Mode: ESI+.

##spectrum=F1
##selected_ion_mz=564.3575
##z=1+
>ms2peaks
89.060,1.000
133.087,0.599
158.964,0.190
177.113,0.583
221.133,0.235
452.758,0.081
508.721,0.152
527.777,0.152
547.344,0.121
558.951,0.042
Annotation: [M+NH4]+ of C24H50O13: dodecaethylene glycol, OCCOCCOCCOCCOCCOCCOCCOCCOCCOCCOCCOCCO, or an isomer much like it. Likely class: Organooxygen compounds. Observed at 89 s.
Candidates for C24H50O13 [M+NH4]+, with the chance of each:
- dodecaethylene glycol, OCCOCCOCCOCCOCCOCCOCCOCCOCCOCCOCCOCCO 46%
- not listed 54%
Assigned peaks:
- 221.133 C17H17+
- 177.113 C8H17O4+
- 133.087 C6H13O3+
- 89.060 C4H9O2+

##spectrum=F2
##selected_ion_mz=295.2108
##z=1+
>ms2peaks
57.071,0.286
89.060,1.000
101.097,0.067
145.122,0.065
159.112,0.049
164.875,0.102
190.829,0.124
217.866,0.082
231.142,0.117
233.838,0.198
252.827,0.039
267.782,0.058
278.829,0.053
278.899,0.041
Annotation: C14H31O6+; most likely C14H30O6 as [M+H]+. No structure assigned. Observed at 124 s.
Candidates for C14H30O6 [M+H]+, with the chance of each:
- 2-[2-[2-[2-(2-butoxyethoxy)ethoxy]ethoxy]ethoxy]ethanol, CCCCOCCOCCOCCOCCOCCO 38%
- not listed 62%
Assigned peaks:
- 145.122 C8H17O2+
- 101.097 C6H13O+
- 89.060 C4H9O2+

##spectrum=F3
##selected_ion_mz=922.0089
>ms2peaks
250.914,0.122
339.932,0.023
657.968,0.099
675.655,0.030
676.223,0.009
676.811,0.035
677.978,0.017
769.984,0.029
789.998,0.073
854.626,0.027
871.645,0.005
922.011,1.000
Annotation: Unassigned. Observed at 153 s.

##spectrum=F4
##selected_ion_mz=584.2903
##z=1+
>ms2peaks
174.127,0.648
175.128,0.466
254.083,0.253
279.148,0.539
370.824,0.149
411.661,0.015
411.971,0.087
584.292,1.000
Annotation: No confident match or formula. Observed at 210 s.

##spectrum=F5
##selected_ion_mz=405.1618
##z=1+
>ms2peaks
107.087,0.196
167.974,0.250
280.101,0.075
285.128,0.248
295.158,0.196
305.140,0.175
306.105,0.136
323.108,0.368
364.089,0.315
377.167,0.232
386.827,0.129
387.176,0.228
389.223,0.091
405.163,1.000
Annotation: No annotation. Observed at 299 s.

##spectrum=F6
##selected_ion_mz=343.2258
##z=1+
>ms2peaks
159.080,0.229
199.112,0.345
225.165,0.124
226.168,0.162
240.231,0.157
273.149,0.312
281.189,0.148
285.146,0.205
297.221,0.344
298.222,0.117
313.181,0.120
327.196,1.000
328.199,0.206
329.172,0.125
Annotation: Composition C22H31O3+; not identified further. Observed at 368 s.
Assigned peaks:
- 327.196 C21H27O3+ loss of CH4
- 313.181 C20H25O3+ loss of C2H6
- 297.221 C21H29O+ loss of CH2O2
- 281.189 C20H25O+ loss of C2H6O2
- 273.149 C17H21O3+ loss of C5H10
- 225.165 C17H21+
- 199.112 C14H15O+
- 159.080 C11H11O+

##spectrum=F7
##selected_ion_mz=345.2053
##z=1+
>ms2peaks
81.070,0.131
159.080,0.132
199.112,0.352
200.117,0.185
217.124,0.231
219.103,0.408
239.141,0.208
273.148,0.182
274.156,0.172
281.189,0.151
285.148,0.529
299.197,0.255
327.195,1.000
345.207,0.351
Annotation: Composition C21H29O4+; not identified further. Observed at 371 s.
Candidates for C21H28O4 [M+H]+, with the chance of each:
- 11-Nor-9-carboxy-.DELTA.9-THC, CCCCCc1cc(O)c2c(c1)OC(C)(C)C1CCC(C(=O)O)=CC21 24%
- not listed 76%
Assigned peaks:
- 345.207 C21H29O4+ (precursor)
- 327.195 C21H27O3+ loss of H2O
- 285.148 C18H21O3+ loss of C3H8O
- 274.156 C17H22O3+•
- 273.148 C17H21O3+ loss of C4H8O
- 219.103 C13H15O3+
- 199.112 C14H15O+
- 159.080 C11H11O+
- 81.070 C6H9+

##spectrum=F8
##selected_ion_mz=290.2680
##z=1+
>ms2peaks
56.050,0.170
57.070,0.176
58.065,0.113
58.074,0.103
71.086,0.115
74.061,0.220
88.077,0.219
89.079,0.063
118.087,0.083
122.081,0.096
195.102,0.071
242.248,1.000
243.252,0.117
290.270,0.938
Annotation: Composition C16H36NO3+; not identified further. Likely class: Organonitrogen compounds. Observed at 385 s.
Candidates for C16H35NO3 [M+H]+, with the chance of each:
- N,N-bis(2-hydroxyethyl)dodecan-1-amine oxide, CCCCCCCCCCCC[N+]([O-])(CCO)CCO 34%
- not listed 66%
Assigned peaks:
- 290.270 C16H36NO3+ (precursor)
- 242.248 C15H32NO+ loss of CH4O2
- 122.081 C4H12NO3+
- 118.087 C5H12NO2+
- 71.086 C5H11+
- 58.065 C3H8N+
- 57.070 C4H9+
- 56.050 C3H6N+

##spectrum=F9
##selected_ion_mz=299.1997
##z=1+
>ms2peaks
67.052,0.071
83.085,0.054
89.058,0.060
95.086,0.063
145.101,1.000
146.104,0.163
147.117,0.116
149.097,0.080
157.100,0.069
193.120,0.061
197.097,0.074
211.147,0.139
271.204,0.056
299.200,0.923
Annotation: Composition C20H27O2+; not identified further. Observed at 415 s.
Assigned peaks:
- 299.200 C20H27O2+ (precursor)
- 197.097 C14H13O+
- 149.097 C10H13O+
- 147.117 C11H15+
- 145.101 C11H13+
- 95.086 C7H11+
- 83.085 C6H11+

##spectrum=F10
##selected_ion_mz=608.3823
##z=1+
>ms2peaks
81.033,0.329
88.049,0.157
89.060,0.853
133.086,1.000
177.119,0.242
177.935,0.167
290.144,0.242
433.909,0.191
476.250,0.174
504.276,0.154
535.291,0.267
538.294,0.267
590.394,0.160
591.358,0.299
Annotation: C26H54O14, seen as [M+NH4]+; assigned to HO-PEG13-OH, OCCOCCOCCOCCOCCOCCOCCOCCOCCOCCOCCOCCOCCO. Observed at 425 s.
Candidates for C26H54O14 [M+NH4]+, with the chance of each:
- HO-PEG13-OH, OCCOCCOCCOCCOCCOCCOCCOCCOCCOCCOCCOCCOCCO 100%
- not listed 0%
Assigned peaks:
- 591.358 C26H55O14+ loss of NH3
- 133.086 C6H13O3+ from *CCOCCOCCO
- 89.060 C4H9O2+ from *CCOCCO
- 81.033 C5H5O+

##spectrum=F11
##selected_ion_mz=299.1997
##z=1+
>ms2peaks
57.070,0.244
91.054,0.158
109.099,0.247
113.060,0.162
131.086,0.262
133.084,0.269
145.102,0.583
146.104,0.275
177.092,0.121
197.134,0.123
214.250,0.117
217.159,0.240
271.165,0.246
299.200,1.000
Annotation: Composition C20H27O2+; not identified further. Observed at 454 s.
Candidates, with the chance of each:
- CC(C)(O)c1ccc2c(c1)CCC1C(C)(C(=O)O)CCCC21C as [M+H-H2O]+ 24%
- C=C(C)c1ccc2c(c1)CCC1C(C)(C(=O)O)CCCC21C as [M+H]+ 4%
- not listed 72%
Assigned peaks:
- 299.200 C20H27O2+ (precursor)
- 217.159 C15H21O+ loss of C5H6O
- 177.092 C11H13O2+
- 145.102 C11H13+
- 131.086 C10H11+
- 113.060 C6H9O2+
- 91.054 C7H7+
- 57.070 C4H9+

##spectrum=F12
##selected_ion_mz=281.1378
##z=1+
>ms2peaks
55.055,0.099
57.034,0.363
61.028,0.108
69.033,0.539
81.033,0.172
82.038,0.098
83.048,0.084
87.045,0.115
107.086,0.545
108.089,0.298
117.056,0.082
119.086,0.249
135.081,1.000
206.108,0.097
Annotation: Composition C15H21O5+; not identified further. Observed at 460 s.
Candidates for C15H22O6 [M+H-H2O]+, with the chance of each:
- Cc1ccc(C2OC(CO)C(O)C(C(O)CO)O2)cc1C 27%
- Cc1ccc(C2OCC(O)C(C(O)C(O)CO)O2)cc1C 9%
- Cc1ccc(C2OCC(O)C(C(O)C(O)CO)O2)c(C)c1 7%
- not listed 57%
Assigned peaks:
- 135.081 C9H11O+
- 119.086 C9H11+
- 117.056 C5H9O3+
- 107.086 C8H11+
- 87.045 C4H7O2+
- 83.048 C5H7O+
- 81.033 C5H5O+
- 69.033 C4H5O+
- 61.028 C2H5O2+
- 57.034 C3H5O+
- 55.055 C4H7+

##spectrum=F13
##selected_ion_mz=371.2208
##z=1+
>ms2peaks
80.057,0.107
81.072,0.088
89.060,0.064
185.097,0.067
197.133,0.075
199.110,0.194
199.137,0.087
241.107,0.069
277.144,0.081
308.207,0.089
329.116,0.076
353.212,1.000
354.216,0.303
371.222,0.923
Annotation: Composition C23H31O4+; not identified further. Observed at 490 s.
Assigned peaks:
- 371.222 C23H31O4+ (precursor)
- 353.212 C23H29O3+ loss of H2O
- 277.144 C16H21O4+ loss of C7H10
- 197.133 C15H17+
- 185.097 C13H13O+

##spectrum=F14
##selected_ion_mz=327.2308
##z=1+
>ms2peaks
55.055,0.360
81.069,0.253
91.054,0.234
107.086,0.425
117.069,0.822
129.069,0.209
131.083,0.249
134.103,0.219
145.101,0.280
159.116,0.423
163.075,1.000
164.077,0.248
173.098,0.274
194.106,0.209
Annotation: Composition C22H31O2+; not identified further. Observed at 492 s.
Assigned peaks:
- 163.075 C10H11O2+
- 159.116 C12H15+
- 145.101 C11H13+
- 129.069 C10H9+
- 117.069 C9H9+
- 107.086 C8H11+
- 91.054 C7H7+
- 81.069 C6H9+
- 55.055 C4H7+

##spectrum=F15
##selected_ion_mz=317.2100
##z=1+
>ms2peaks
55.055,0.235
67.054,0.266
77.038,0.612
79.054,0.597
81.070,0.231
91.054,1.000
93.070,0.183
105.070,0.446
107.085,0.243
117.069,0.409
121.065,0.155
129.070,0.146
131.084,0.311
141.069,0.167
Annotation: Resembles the [M+H]+ spectrum of Androst-4-ene-3, 6, 17-trione (CC12CCC3C(CC(=O)C4=CC(=O)CCC43C)C1CCC2=O, m/z 301.1798); the precursor differs by +CH4. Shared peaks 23, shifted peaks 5. So [M+H]+ of C20H28O3. The formula is firmer than the structure. Observed at 501 s.
Assigned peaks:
- 129.070 C10H9+
- 121.065 C8H9O+
- 107.085 C8H11+
- 105.070 C8H9+
- 93.070 C7H9+
- 91.054 C7H7+
- 81.070 C6H9+
- 79.054 C6H7+
- 77.038 C6H5+
- 67.054 C5H7+

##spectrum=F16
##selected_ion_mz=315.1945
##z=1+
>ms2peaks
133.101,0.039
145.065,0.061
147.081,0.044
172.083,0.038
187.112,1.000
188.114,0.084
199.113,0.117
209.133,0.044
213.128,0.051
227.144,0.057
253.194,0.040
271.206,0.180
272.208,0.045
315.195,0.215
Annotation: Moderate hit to 1,4a-dimethyl-9-oxo-7-propan-2-yl-3,4,10,10a-tetrahydro-2H-phenanthrene-1-carboxylic acid, O=C1CC2C(C)(C(=O)O)CCCC2(C)c2ccc(C(C)C)cc21; C20H26O3 as [M+H]+. The formula is firmer than the structure. Belongs to Lipids and lipid-like molecules / Prenol lipids. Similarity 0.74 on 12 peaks. Observed at 537 s.
Assigned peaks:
- 315.195 C20H27O3+ (precursor)
- 271.206 C19H27O+ loss of CO2
- 227.144 C16H19O+ loss of C4H8O2
- 213.128 C15H17O+
- 209.133 C16H17+
- 199.113 C14H15O+
- 187.112 C13H15O+
- 147.081 C10H11O+
- 145.065 C10H9O+

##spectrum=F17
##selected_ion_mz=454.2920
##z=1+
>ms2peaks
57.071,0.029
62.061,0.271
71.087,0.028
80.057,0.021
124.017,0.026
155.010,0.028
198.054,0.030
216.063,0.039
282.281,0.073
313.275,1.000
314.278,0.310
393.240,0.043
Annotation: Fragments are those of a lysophosphatidylethanolamine. Mass fits LPE 16:0, C21H44NO7P, as [M+H]+. The spectrum gives chain length, not branching or attachment site. Observed at 544 s.
Assigned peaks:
- 393.240 C19H38O6P+ loss of C2H7NO
- 313.275 C19H37O3+

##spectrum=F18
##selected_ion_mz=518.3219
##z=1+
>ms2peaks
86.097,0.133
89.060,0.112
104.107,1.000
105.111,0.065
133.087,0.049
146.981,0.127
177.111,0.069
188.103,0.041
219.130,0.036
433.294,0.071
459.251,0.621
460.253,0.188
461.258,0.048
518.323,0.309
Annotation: Tentative: LPC 16:0 (C24H50NO7P, [M+Na]+). Belongs to lysophosphatidylcholine. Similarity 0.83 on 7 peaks. Observed at 548 s.
Assigned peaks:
- 518.323 C24H50NNaO7P+ (precursor)
- 459.251 C21H41NaO7P+ loss of C3H9N
- 146.981 C2H5NaO4P+
- 104.107 C5H14NO+
- 86.097 C5H12N+

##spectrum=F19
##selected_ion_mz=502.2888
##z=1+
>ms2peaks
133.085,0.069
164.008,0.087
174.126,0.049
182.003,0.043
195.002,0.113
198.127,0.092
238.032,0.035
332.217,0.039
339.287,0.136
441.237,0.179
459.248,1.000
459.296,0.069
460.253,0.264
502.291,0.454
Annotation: C23H46NNaO7P+; most likely C23H46NO7P as [M+Na]+. No structure assigned. Likely class: Glycerophospholipids. Observed at 563 s.
Assigned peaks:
- 502.291 C23H46NNaO7P+ (precursor)
- 459.248 C21H41NaO7P+ loss of C2H5N
- 441.237 C21H39NaO6P+ loss of C2H7NO
- 339.287 C19H40NaO3+
- 198.127 C14H16N+
- 195.002 C3H9NaO6P+
- 174.126 C10H17NNa+
- 164.008 C2H8NNaO4P+
- 133.085 C6H13O3+

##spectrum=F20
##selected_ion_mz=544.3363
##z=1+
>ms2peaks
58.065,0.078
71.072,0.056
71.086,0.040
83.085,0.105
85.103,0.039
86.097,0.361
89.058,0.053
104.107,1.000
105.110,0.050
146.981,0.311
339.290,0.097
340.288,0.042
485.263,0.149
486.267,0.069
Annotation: C26H52NNaO7P+; most likely C26H52NO7P as [M+Na]+. No structure assigned. Likely class: Glycerophospholipids. Observed at 569 s.
Assigned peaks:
- 485.263 C23H43NaO7P+ loss of C3H9N
- 339.290 C21H39O3+
- 104.107 C5H14NO+
- 86.097 C5H12N+
- 83.085 C6H11+
- 71.086 C5H11+
- 58.065 C3H8N+

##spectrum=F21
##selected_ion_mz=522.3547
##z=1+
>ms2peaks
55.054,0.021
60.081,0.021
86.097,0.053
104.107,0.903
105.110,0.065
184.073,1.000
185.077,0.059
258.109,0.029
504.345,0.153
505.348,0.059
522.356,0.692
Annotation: Fragments are those of a lysophosphatidylcholine. Mass fits LPC 18:1, C26H52NO7P, as [M+H]+. Observed at 572 s.
Assigned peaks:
- 522.356 C26H53NO7P+ (precursor)
- 504.345 C26H51NO6P+ loss of H2O
- 184.073 C5H15NO4P+
- 104.107 C5H14NO+
- 86.097 C5H12N+

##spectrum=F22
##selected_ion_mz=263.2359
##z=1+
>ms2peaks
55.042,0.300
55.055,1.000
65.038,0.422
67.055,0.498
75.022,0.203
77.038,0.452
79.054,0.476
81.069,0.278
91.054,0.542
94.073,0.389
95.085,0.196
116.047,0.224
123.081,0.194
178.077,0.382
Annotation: Composition C18H31O+; not identified further. Observed at 596 s.
Assigned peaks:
- 123.081 C8H11O+
- 95.085 C7H11+
- 91.054 C7H7+
- 81.069 C6H9+
- 79.054 C6H7+
- 77.038 C6H5+
- 67.055 C5H7+
- 65.038 C5H5+
- 55.055 C4H7+

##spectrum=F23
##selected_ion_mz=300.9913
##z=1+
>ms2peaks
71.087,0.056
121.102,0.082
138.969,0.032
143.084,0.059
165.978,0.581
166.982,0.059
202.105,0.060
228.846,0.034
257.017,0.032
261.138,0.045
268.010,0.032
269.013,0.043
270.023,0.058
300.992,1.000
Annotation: C14H9N2S3+; most likely C14H8N2S3 as [M+H]+. No structure assigned. Observed at 602 s.
Assigned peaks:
- 300.992 C14H9N2S3+ (precursor)
- 165.978 C7H4NS2+

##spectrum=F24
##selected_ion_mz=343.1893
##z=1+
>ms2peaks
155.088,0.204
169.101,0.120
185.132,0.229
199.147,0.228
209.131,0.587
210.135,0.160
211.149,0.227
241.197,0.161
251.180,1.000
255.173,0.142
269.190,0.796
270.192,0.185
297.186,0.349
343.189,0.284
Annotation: Composition C21H27O4+; not identified further. Observed at 604 s.
Assigned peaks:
- 343.189 C21H27O4+ (precursor)
- 297.186 C20H25O2+ loss of CH2O2
- 269.190 C19H25O+ loss of C2H2O3
- 251.180 C19H23+ loss of C2H4O4
- 211.149 C16H19+
- 185.132 C14H17+
- 169.101 C13H13+

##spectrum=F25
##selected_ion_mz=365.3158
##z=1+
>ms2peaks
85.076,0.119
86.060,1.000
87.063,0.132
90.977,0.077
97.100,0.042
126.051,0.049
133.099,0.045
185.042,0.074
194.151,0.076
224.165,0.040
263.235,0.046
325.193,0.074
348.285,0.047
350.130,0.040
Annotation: Composition C22H41N2O2+; not identified further. Observed at 612 s.
Candidates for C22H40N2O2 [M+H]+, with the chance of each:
- N-(4-aminobutanoyl)octadeca-9,12-dienamide, CCCCCC=CCC=CCCCCCCCC(=O)NC(=O)CCCN 16%
- not listed 84%
Assigned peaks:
- 224.165 C13H22NO2+
- 86.060 C4H8NO+
- 85.076 C4H9N2+

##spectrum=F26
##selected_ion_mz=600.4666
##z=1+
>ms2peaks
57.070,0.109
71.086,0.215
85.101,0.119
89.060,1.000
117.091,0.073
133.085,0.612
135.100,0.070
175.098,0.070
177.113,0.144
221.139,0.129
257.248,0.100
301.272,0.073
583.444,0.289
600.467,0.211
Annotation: Tentative: Polidocanol (C30H62O10, [M+NH4]+), CCCCCCCCCCCCOCCOCCOCCOCCOCCOCCOCCOCCOCCO, or a close isomer. Chain isomers are possible. Belongs to Organic oxygen compounds / Organooxygen compounds. Observed at 641 s.
Assigned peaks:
- 600.467 C30H66NO10+ (precursor)
- 583.444 C30H63O10+ loss of NH3
- 257.248 C16H33O2+
- 221.139 C10H21O5+
- 177.113 C8H17O4+
- 133.085 C6H13O3+
- 117.091 C6H13O2+
- 89.060 C4H9O2+
- 85.101 C6H13+
- 71.086 C5H11+
- 57.070 C4H9+

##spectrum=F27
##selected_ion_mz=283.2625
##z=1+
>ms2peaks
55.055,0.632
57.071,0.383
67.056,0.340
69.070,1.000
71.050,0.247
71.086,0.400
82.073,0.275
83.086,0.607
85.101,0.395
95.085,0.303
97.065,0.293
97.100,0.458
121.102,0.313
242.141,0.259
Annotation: Composition C18H35O2+; not identified further. May be an in-source fragment. Observed at 652 s.
Assigned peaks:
- 97.100 C7H13+
- 97.065 C6H9O+
- 85.101 C6H13+
- 83.086 C6H11+
- 71.086 C5H11+
- 71.050 C4H7O+
- 69.070 C5H9+
- 55.055 C4H7+

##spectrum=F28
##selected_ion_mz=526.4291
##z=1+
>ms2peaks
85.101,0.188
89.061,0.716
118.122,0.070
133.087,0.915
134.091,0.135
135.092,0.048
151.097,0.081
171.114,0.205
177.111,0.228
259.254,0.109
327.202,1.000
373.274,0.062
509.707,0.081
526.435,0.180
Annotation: C27H60NO8+; most likely C27H56O8 as [M+NH4]+. No structure assigned. Likely class: Organooxygen compounds. Observed at 694 s.
Candidates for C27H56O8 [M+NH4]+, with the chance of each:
- CCCCCCCCCCCCCOCCOCCOCCOCCOCCOCCOCCO 19%
- CCCCCCCCCCCC(C)OCCOCCOCCOCCOCCOCCOCCO (in silico) 10%
- not listed 71%
Assigned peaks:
- 526.435 C27H60NO8+ (precursor)
- 327.202 C14H31O8+
- 151.097 C6H15O4+
- 85.101 C6H13+

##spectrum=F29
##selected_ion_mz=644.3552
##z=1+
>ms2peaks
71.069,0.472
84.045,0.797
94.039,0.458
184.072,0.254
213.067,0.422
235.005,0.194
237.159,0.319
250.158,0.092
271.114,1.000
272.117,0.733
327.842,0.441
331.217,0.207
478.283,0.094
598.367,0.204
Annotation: No annotation. Observed at 703 s.

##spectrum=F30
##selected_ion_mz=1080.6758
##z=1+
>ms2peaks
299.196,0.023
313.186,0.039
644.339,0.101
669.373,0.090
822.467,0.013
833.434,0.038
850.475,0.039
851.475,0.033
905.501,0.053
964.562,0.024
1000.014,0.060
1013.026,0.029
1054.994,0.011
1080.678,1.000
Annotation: No confident match or formula. Observed at 715 s.

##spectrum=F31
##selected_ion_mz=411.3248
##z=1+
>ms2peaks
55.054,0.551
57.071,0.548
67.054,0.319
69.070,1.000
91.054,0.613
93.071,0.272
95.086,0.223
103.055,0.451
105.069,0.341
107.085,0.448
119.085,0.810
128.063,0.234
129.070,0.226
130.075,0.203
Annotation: Composition C28H43O2+; not identified further. Likely class: Steroids and steroid derivatives. Observed at 751 s.
Candidates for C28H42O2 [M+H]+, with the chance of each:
- CC(C)C(C)C=CC(C)C1CCC2C3=CC(=O)C4(O)CC=CCC4(C)C3CCC21C 11%
- cyathisterone, CC(C)C(C)C=CC(C)C1CCC2C3=CC(=O)C4CC(=O)CCC4(C)C3CCC21C 7%
- not listed 82%
Assigned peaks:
- 129.070 C10H9+
- 128.063 C10H8+•
- 119.085 C9H11+
- 107.085 C8H11+
- 105.069 C8H9+
- 103.055 C8H7+
- 95.086 C7H11+
- 91.054 C7H7+
- 69.070 C5H9+
- 67.054 C5H7+
- 57.071 C4H9+
- 55.054 C4H7+

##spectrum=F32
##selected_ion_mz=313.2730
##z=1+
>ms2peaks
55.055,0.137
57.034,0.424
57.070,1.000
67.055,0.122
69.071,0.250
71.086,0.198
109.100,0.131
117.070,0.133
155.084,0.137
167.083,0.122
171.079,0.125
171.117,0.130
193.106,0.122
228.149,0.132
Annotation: Composition C19H37O3+; not identified further. Observed at 753 s.
Assigned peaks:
- 117.070 C9H9+
- 71.086 C5H11+
- 69.071 C5H9+
- 67.055 C5H7+
- 57.070 C4H9+
- 57.034 C3H5O+
- 55.055 C4H7+

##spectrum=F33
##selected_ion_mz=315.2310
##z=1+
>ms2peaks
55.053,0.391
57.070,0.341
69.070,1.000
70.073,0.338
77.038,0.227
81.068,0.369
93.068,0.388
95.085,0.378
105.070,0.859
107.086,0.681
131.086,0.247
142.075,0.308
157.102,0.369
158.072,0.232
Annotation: Composition C21H31O2+; not identified further. Observed at 762 s.
Assigned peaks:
- 157.102 C12H13+
- 131.086 C10H11+
- 107.086 C8H11+
- 105.070 C8H9+
- 95.085 C7H11+
- 77.038 C6H5+
- 69.070 C5H9+
- 57.070 C4H9+
- 55.053 C4H7+

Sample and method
Organism or sample type: Tolypocladium inflatum
MS platform: 6545 Q-TOF LC/MS
Study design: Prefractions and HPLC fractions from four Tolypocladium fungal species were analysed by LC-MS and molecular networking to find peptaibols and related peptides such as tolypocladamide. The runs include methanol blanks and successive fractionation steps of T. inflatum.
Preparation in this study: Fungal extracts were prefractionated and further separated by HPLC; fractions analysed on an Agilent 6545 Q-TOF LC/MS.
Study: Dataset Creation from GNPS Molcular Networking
